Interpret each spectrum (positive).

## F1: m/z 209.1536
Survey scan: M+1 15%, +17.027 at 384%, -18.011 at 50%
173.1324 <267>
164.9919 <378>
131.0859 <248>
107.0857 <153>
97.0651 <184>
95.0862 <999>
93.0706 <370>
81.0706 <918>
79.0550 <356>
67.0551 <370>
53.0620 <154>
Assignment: Composition C13H21O2+; not identified further. Retention time: 656 s. Energy setting: 30.
Fragment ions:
67.0551: C5H7+
79.0550: C6H7+
81.0706: C6H9+
93.0706: C7H9+
95.0862: C7H11+
97.0651: C6H9O+
107.0857: C8H11+
131.0859: C10H11+
173.1324: C13H17+

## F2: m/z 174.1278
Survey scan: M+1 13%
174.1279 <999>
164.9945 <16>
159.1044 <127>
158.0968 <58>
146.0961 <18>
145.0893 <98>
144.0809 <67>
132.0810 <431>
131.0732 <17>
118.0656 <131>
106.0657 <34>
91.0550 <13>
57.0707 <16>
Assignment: C12H15N, seen as [M+H]+. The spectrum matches 2,2,4-Trimethyl-1,2-dihydroquinoline, CC1=CC(C)(C)Nc2ccccc21 (MSI level 2). Compound class: Organoheterocyclic compounds > Quinolines and derivatives. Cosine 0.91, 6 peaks. Retention time: 657 s. Energy setting: 30.
Fragment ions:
118.0656: C8H8N+
132.0810: C9H10N+
144.0809: C10H10N+
145.0893: C10H11N+•
158.0968: C11H12N+
159.1044: C11H13N+•
174.1279: C12H16N+ precursor

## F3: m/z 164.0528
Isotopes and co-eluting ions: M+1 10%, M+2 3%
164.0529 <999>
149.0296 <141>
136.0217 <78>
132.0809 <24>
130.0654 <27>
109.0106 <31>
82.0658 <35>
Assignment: Likely formula C9H9NS ([M+H]+, ion C9H10NS+). Retention time: 658 s. Energy setting: 30.
Fragment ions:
82.0658: C5H8N+
109.0106: C6H5S+
130.0654: C9H8N+
132.0809: C9H10N+
136.0217: C7H6NS+
149.0296: C8H7NS+•
164.0529: C9H10NS+ precursor
Candidates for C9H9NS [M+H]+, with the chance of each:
2-ethyl-1,3-benzothiazole, CCc1nc2ccccc2s1 0.21
not listed 0.79

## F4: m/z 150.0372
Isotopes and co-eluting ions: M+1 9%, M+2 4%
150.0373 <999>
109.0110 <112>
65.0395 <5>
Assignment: Composition C8H8NS+; not identified further. Likely class: Benzothiazoles. Retention time: 658 s. Energy setting: 30.
Fragment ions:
65.0395: C5H5+
109.0110: C6H5S+
150.0373: C8H8NS+ precursor

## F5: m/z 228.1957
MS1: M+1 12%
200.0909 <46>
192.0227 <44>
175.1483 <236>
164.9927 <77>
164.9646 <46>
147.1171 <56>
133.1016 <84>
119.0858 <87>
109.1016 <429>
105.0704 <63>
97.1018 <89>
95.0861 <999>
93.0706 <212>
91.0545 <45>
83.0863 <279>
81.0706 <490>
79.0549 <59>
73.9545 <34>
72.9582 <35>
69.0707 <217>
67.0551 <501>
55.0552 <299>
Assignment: Composition C13H26NO2+; not identified further. Retention time: 659 s. Energy setting: 30.
Fragment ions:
55.0552: C4H7+
67.0551: C5H7+
69.0707: C5H9+
79.0549: C6H7+
81.0706: C6H9+
83.0863: C6H11+
91.0545: C7H7+
93.0706: C7H9+
95.0861: C7H11+
97.1018: C7H13+
105.0704: C8H9+
109.1016: C8H13+
119.0858: C9H11+
133.1016: C10H13+
147.1171: C11H15+
175.1483: C13H19+

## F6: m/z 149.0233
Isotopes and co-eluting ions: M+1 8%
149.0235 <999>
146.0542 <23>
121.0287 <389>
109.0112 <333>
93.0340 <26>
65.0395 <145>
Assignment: Composition C8H5O3+; not identified further. May be an in-source fragment. Retention time: 659 s. Energy setting: 30.
Fragment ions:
65.0395: C5H5+
93.0340: C6H5O+
121.0287: C7H5O2+
149.0235: C8H5O3+ precursor

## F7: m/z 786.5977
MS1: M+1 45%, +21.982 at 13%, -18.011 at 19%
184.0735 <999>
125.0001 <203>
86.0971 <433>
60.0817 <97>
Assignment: Lipid: PC 36:2 (C44H84NO8P, [M+H]+). Sum composition; the individual chains are not resolved. Retention time: 659 s. Energy setting: 30.
Fragment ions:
60.0817: C3H10N+
86.0971: C5H12N+
125.0001: C2H6O4P+
184.0735: C5H15NO4P+

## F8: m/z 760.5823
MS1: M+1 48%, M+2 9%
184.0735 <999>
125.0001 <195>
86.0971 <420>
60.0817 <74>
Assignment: Lipid: PC 34:1 (C42H82NO8P, [M+H]+). Only the total of carbons and double bonds is known. Retention time: 660 s. Energy setting: 30.
Fragment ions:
60.0817: C3H10N+
86.0971: C5H12N+
125.0001: C2H6O4P+
184.0735: C5H15NO4P+

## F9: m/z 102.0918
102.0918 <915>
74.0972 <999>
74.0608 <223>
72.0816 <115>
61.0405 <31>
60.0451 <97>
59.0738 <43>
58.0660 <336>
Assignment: Composition C5H12NO+; not identified further. Retention time: 661 s. Energy setting: 30.
Fragment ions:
58.0660: C3H8N+
60.0451: C2H6NO+
72.0816: C4H10N+
74.0608: C3H8NO+
74.0972: C4H12N+
102.0918: C5H12NO+ precursor

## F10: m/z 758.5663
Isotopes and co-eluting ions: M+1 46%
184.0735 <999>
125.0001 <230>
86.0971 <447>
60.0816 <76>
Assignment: Lipid: PC 34:2 (C42H80NO8P, [M+H]+). Sum composition; the individual chains are not resolved. Retention time: 661 s. Energy setting: 30.
Fragment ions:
60.0816: C3H10N+
86.0971: C5H12N+
125.0001: C2H6O4P+
184.0735: C5H15NO4P+

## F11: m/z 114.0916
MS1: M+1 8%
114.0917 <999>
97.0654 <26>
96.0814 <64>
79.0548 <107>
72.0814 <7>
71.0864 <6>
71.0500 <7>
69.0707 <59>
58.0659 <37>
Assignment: Composition C6H12NO+; not identified further. Retention time: 661 s. Energy setting: 30.
Fragment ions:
58.0659: C3H8N+
69.0707: C5H9+
71.0500: C4H7O+
71.0864: C5H11+
72.0814: C4H10N+
79.0548: C6H7+
96.0814: C6H10N+
97.0654: C6H9O+
114.0917: C6H12NO+ precursor

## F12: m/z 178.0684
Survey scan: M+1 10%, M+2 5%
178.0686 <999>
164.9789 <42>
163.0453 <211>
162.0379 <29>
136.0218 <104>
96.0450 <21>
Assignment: Likely formula C10H11NS ([M+H]+, ion C10H12NS+). Retention time: 661 s. Energy setting: 30.
Fragment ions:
136.0218: C7H6NS+
162.0379: C9H8NS+
163.0453: C9H9NS+•
178.0686: C10H12NS+ precursor

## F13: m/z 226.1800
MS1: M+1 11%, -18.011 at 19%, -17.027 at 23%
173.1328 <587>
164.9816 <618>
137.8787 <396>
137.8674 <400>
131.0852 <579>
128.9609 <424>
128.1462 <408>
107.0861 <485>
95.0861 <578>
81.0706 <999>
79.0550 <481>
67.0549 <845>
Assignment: Composition C13H24NO2+; not identified further. Retention time: 662 s. Energy setting: 30.
Fragment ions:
67.0549: C5H7+
79.0550: C6H7+
81.0706: C6H9+
95.0861: C7H11+
107.0861: C8H11+
131.0852: C10H11+
173.1328: C13H17+

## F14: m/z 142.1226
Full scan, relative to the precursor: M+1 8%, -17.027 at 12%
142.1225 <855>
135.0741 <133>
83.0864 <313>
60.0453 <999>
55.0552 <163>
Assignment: Likely formula C8H15NO ([M+H]+, ion C8H16NO+). Retention time: 662 s. Energy setting: 30.
Fragment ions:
55.0552: C4H7+
60.0453: C2H6NO+
83.0864: C6H11+
142.1225: C8H16NO+ precursor
Candidates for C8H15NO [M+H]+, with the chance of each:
N-Cyclohexylacetamide, CC(=O)NC1CCCCC1 0.47
not listed 0.53

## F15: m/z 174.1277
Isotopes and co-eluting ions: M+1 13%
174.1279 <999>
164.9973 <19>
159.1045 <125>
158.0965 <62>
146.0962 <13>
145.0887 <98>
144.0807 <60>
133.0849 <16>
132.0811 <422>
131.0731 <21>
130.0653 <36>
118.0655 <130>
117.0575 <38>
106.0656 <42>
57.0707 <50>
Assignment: 2,2,4-Trimethyl-1,2-dihydroquinoline, C12H15N, [M+H]+, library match (level 2). SMILES CC1=CC(C)(C)Nc2ccccc21 Regioisomers cannot be ruled out by MS2. (Organoheterocyclic compounds / Quinolines and derivatives). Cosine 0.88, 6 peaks. Retention time: 664 s. Energy setting: 30.
Fragment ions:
118.0655: C8H8N+
132.0811: C9H10N+
144.0807: C10H10N+
145.0887: C10H11N+•
158.0965: C11H12N+
159.1045: C11H13N+•
174.1279: C12H16N+ precursor

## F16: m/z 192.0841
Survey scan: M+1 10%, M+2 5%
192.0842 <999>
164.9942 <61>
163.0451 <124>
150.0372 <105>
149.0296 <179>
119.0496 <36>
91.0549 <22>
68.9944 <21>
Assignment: Composition C11H14NS+; not identified further. Retention time: 664 s. Energy setting: 30.
Fragment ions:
91.0549: C7H7+
149.0296: C8H7NS+•
150.0372: C8H8NS+
163.0451: C9H9NS+•
192.0842: C11H14NS+ precursor

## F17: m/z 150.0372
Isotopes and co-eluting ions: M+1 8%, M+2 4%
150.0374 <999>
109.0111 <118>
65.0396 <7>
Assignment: Composition C8H8NS+; not identified further. Likely class: Benzothiazoles. Retention time: 665 s. Energy setting: 30.
Fragment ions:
65.0396: C5H5+
109.0111: C6H5S+
150.0374: C8H8NS+ precursor

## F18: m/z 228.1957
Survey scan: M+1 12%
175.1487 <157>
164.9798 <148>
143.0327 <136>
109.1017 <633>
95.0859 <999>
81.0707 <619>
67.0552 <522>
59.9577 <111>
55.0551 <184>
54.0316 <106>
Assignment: Composition C13H26NO2+; not identified further. Retention time: 666 s. Energy setting: 30.
Fragment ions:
55.0551: C4H7+
67.0552: C5H7+
81.0707: C6H9+
95.0859: C7H11+
109.1017: C8H13+
175.1487: C13H19+

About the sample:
Organism or sample type: Homo sapiens
MS platform: Thermo Q Exactive Orbitrap
Strain: T24 bladder cancer cell line
Material: cultured cells
Time: 24 h
Method: positive mode, reversed phase
Treatment: normoxia (control)
Sample: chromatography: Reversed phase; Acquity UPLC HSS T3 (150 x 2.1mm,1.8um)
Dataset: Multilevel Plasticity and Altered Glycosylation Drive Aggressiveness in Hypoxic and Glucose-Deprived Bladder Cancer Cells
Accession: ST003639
